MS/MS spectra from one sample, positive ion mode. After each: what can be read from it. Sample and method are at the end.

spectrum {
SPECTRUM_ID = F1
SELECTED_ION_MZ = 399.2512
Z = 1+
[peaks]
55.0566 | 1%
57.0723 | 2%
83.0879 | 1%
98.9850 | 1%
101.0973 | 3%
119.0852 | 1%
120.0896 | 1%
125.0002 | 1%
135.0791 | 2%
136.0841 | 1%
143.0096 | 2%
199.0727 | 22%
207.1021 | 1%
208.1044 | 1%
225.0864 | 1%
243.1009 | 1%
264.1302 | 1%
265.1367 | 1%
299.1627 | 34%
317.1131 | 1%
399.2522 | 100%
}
[M+H]+ of Tri(butoxyethyl)phosphate (C18H39O7P); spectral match. CCCCOCCOP(=O)(OCCOCCCC)OCCOCCCC The isomer CCCCOC(C)OP(=O)(OC(C)OCCCC)OC(C)OCCCC fits about as well. (Organic acids and derivatives > Organic phosphoric acids and derivatives). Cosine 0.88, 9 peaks. Retention 1.2 min.
Peak formulas, by exact mass: 98.9850 = H4O4P+ | 125.0002 = C2H6O4P+ | 143.0096 = C2H8O5P+ | 199.0727 = C6H16O5P+ | 299.1627 = C12H28O6P+ | 399.2522 = C18H40O7P+ (precursor)

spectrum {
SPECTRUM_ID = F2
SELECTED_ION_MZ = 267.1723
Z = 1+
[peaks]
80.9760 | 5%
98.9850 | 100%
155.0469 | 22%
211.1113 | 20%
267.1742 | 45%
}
[M+H]+ of C12H27O4P: Tributyl phosphate, CCCCOP(=O)(OCCCC)OCCCC. Likely class: Organic phosphoric acids and derivatives. (p = 0.92). Retention 1.1 min.
Peak formulas, by exact mass: 98.9850 = H4O4P+ | 155.0469 = C4H12O4P+ | 267.1742 = C12H28O4P+ (precursor)
Possible structures for C12H27O4P [M+H]+ (probability): Tributyl phosphate, CCCCOP(=O)(OCCCC)OCCCC 0.92 | none of these 0.08

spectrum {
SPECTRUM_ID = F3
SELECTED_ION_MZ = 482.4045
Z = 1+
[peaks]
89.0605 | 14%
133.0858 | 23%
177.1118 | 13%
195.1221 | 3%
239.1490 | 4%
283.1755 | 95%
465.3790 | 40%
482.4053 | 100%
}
C25H56NO7+; most likely C25H52O7 as [M+NH4]+. No structure assigned. Likely class: Organooxygen compounds. (p = 0.94). Retention 2.1 min.
Peak formulas, by exact mass: 239.1490 = C10H23O6+ | 283.1755 = C12H27O7+ | 465.3790 = C25H53O7+ (loss of NH3) | 482.4053 = C25H56NO7+ (precursor)
Possible structures for C25H52O7 [M+NH4]+ (probability): CCCCCCCCCCCCCOCCOCCOCCOCCOCCOCCO 0.22 | CCCCCCCCCCCC(C)OCCOCCOCCOCCOCCOCCO (in silico) 0.10 | none of these 0.68

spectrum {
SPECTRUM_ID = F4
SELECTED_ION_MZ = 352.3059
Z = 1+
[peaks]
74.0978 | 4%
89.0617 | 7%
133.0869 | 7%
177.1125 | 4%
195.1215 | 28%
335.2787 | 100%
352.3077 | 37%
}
C18H42NO5+; most likely C18H38O5 as [M+NH4]+. No structure assigned. Likely class: Organooxygen compounds. (p = 0.92). Retention 1.2 min.
Peak formulas, by exact mass: 195.1215 = C8H19O5+ | 335.2787 = C18H39O5+ (loss of NH3) | 352.3077 = C18H42NO5+ (precursor)
Possible structures for C18H38O5 [M+NH4]+ (probability): 2-[2-[2-(2-decoxyethoxy)ethoxy]ethoxy]ethanol, CCCCCCCCCCOCCOCCOCCOCCO 0.49 | 2-[2-[2-[2-(8-methylnonoxy)ethoxy]ethoxy]ethoxy]ethanol, CC(C)CCCCCCCOCCOCCOCCOCCO 0.04 | none of these 0.47

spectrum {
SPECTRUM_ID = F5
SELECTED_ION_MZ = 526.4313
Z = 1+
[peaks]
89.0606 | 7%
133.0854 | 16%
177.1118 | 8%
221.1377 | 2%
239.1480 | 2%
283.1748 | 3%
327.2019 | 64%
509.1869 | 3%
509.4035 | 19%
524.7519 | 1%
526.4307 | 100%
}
C27H60NO8+; most likely C27H56O8 as [M+NH4]+. No structure assigned. Likely class: Organooxygen compounds. (p = 0.92). Retention 2.1 min.
Peak formulas, by exact mass: 283.1748 = C12H27O7+ | 327.2019 = C14H31O8+ | 509.4035 = C27H57O8+ (loss of NH3) | 526.4307 = C27H60NO8+ (precursor)

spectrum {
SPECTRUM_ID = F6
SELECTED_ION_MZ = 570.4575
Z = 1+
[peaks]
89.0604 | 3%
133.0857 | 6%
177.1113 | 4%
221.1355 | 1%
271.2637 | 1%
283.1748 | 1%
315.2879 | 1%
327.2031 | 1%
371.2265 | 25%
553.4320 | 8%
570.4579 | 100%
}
C29H64NO9+; most likely C29H60O9 as [M+NH4]+. No structure assigned. Likely class: Organooxygen compounds. (p = 0.96). Retention 2.1 min.
Peak formulas, by exact mass: 89.0604 = C4H9O2+ | 133.0857 = C6H13O3+ | 177.1113 = C8H17O4+ | 327.2031 = C14H31O8+ | 371.2265 = C16H35O9+ | 553.4320 = C29H61O9+ (loss of NH3) | 570.4579 = C29H64NO9+ (precursor)
Possible structures for C29H60O9 [M+NH4]+ (probability): CCCCCCCCCCCC(C)OCCOCCOCCOCCOCCOCCOCCOCCO 0.23 | CCCCCCCCCCCCCOCCOCCOCCOCCOCCOCCOCCOCCO 0.06 | CCCCCCC(CCCCCC)OCCOCCOCCOCCOCCOCCOCCOCCO (in silico) 0.03 | none of these 0.68

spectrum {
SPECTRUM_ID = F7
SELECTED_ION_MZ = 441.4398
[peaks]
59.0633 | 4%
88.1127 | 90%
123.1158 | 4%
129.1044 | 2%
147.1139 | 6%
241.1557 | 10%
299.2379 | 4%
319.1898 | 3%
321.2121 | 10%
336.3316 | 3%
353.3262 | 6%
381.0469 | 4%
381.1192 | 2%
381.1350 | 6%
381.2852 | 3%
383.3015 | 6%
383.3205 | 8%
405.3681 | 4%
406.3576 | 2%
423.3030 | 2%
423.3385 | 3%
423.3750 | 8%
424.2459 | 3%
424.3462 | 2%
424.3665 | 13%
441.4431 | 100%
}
Not annotated. Retention 2.0 min.

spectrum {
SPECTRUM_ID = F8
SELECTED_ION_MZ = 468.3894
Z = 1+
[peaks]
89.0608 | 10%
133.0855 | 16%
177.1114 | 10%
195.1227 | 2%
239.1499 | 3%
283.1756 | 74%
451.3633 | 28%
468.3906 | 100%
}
C24H54NO7+; most likely C24H50O7 as [M+NH4]+. No structure assigned. Likely class: Organooxygen compounds. (p = 0.98). Retention 1.7 min.
Peak formulas, by exact mass: 283.1756 = C12H27O7+ | 451.3633 = C24H51O7+ (loss of NH3) | 468.3906 = C24H54NO7+ (precursor)
Possible structures for C24H50O7 [M+NH4]+ (probability): Hexaethylene glycol monododecyl ether, CCCCCCCCCCCCOCCOCCOCCOCCOCCOCCO 0.45 | CCCCCCCCCCC(C)OCCOCCOCCOCCOCCOCCO (in silico) 0.04 | CCCCCCCC(CCCC)OCCOCCOCCOCCOCCOCCO 0.03 | none of these 0.48

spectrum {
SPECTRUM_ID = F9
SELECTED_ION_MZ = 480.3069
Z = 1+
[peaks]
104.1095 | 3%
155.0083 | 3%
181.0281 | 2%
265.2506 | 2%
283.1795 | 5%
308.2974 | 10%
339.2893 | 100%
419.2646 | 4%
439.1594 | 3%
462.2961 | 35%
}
Lipid: LPE 18:1 (C23H46NO7P, [M+H]+). Retention 1.8 min.
Peak formulas, by exact mass: 339.2893 = C21H39O3+ | 462.2961 = C23H45NO6P+ (loss of H2O)

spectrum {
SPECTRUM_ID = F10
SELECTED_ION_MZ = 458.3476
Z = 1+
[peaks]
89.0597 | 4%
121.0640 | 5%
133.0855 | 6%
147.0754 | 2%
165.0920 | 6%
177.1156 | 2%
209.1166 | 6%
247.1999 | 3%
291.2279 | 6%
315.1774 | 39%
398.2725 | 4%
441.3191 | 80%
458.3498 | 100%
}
C25H48NO6+; most likely C25H44O6 as [M+NH4]+. No structure assigned. Likely class: Benzene and substituted derivatives. (p = 0.99). Retention 1.6 min.
Peak formulas, by exact mass: 121.0640 = C8H9O+ | 165.0920 = C10H13O2+ | 209.1166 = C12H17O3+ | 441.3191 = C25H45O6+ (loss of NH3) | 458.3498 = C25H48NO6+ (precursor)
Possible structures for C25H44O6 [M+NH4]+ (probability): CCCCCCC(C)(C)c1ccc(OCCOCCOCCOCCOCCO)cc1 0.50 | CCCCCCCCCc1ccc(OCCOCCOCCOCCOCCO)cc1 0.06 | CCC(C)CCC(CC)c1ccc(OCCOCCOCCOCCOCCO)cc1 0.04 | CCCCCC(C)(CC)c1ccc(OCCOCCOCCOCCOCCO)cc1 0.04 | none of these 0.36

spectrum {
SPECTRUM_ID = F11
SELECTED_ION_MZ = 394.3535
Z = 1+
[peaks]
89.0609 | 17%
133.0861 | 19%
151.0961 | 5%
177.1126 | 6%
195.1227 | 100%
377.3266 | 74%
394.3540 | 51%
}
C21H48NO5+; most likely C21H44O5 as [M+NH4]+. No structure assigned. Likely class: Organooxygen compounds. (p = 0.95). Retention 2.2 min.
Peak formulas, by exact mass: 151.0961 = C6H15O4+ | 195.1227 = C8H19O5+ | 377.3266 = C21H45O5+ (loss of NH3) | 394.3540 = C21H48NO5+ (precursor)
Possible structures for C21H44O5 [M+NH4]+ (probability): 2-[2-[2-(2-tridecoxyethoxy)ethoxy]ethoxy]ethanol, CCCCCCCCCCCCCOCCOCCOCCOCCO 0.26 | 2-[2-[2-[2-(11-methyldodecoxy)ethoxy]ethoxy]ethoxy]ethanol, CC(C)CCCCCCCCCCOCCOCCOCCOCCO 0.03 | none of these 0.71

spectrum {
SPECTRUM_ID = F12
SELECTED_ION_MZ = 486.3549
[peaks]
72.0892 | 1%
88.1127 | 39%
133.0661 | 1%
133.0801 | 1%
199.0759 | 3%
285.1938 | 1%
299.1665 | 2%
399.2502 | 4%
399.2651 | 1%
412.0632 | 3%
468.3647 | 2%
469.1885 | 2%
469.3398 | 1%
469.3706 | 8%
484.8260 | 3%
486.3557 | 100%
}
No annotation. Retention 1.1 min.

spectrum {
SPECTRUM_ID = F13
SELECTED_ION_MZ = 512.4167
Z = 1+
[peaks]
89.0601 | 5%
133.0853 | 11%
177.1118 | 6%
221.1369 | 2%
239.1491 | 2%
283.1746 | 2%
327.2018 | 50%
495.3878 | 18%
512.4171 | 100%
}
C26H58NO8+; most likely C26H54O8 as [M+NH4]+. No structure assigned. Likely class: Organooxygen compounds. (p = 0.97). Retention 1.6 min.
Peak formulas, by exact mass: 89.0601 = C4H9O2+ | 133.0853 = C6H13O3+ | 177.1118 = C8H17O4+ | 327.2018 = C14H31O8+ | 495.3878 = C26H55O8+ (loss of NH3) | 512.4171 = C26H58NO8+ (precursor)
Possible structures for C26H54O8 [M+NH4]+ (probability): Dodecylheptaglycol, CCCCCCCCCCCCOCCOCCOCCOCCOCCOCCOCCO 0.18 | CCCCCCCCCCC(C)OCCOCCOCCOCCOCCOCCOCCO (in silico) 0.07 | CCCCCCCC(CCCC)OCCOCCOCCOCCOCCOCCOCCO 0.06 | none of these 0.69

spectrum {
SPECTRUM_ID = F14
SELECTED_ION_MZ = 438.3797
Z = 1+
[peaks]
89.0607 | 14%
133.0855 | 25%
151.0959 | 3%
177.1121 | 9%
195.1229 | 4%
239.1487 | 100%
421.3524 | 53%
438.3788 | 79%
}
C23H52NO6+; most likely C23H48O6 as [M+NH4]+. No structure assigned. Likely class: Organooxygen compounds. (p = 0.98). Retention 2.1 min.
Peak formulas, by exact mass: 239.1487 = C10H23O6+ | 421.3524 = C23H49O6+ (loss of NH3) | 438.3788 = C23H52NO6+ (precursor)
Possible structures for C23H48O6 [M+NH4]+ (probability): 2-[2-[2-[2-(2-tridecoxyethoxy)ethoxy]ethoxy]ethoxy]ethanol, CCCCCCCCCCCCCOCCOCCOCCOCCOCCO 0.20 | CCCCCCCCCCCC(C)OCCOCCOCCOCCOCCO (in silico) 0.08 | CC(C)CC(C)CCCC(C)CCOCCOCCOCCOCCOCCO 0.03 | none of these 0.69

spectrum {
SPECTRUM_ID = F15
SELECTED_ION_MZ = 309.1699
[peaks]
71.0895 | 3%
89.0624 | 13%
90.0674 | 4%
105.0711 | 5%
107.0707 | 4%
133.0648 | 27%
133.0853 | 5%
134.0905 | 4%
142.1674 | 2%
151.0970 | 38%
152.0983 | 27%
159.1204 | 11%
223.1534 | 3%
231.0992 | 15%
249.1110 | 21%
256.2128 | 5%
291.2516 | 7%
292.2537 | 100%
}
Not annotated. Retention 1.3 min.

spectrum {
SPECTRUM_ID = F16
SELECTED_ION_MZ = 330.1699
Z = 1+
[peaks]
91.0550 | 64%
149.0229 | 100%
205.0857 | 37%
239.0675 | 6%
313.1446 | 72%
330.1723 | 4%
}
Benzyl butyl phthalate, CCCCOC(=O)c1ccccc1C(=O)OCc1ccccc1 or a close isomer (C19H20O4, [M+NH4]+). Likely class: Benzene and substituted derivatives. (p = 0.99). Retention 1.0 min.
Peak formulas, by exact mass: 91.0550 = C7H7+ | 149.0229 = C8H5O3+ | 205.0857 = C12H13O3+ | 313.1446 = C19H21O4+ (loss of NH3) | 330.1723 = C19H24NO4+ (precursor)
Possible structures for C19H20O4 [M+NH4]+ (probability): Benzyl butyl phthalate, CCCCOC(=O)c1ccccc1C(=O)OCc1ccccc1 0.99 | none of these 0.01

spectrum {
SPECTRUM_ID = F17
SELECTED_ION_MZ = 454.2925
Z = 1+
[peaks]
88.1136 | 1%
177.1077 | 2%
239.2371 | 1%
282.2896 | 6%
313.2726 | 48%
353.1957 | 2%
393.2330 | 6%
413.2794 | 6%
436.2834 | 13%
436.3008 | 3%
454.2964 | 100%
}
[M+H]+ of LPE 16:0, C21H44NO7P (rule-based lipid annotation). The spectrum gives chain length, not branching or attachment site. Retention 1.7 min.
Peak formulas, by exact mass: 313.2726 = C19H37O3+ | 436.2834 = C21H43NO6P+ (loss of H2O) | 454.2964 = C21H45NO7P+ (precursor)

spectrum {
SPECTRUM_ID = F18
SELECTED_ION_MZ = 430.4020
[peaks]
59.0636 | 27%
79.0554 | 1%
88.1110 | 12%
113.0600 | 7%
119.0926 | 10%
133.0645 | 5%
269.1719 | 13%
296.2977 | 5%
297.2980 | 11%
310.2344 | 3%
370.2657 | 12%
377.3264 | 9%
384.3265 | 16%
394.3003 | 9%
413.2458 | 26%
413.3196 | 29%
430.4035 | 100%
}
Unknown. Retention 1.5 min.

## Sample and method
Method: positive mode QTOF
Run type: pooled QC
Title: Metabolomics Workbench ST000680 - GNPS - Functional genomics study on Non Alcoholic fatty liver disease (NAFLD) - part III
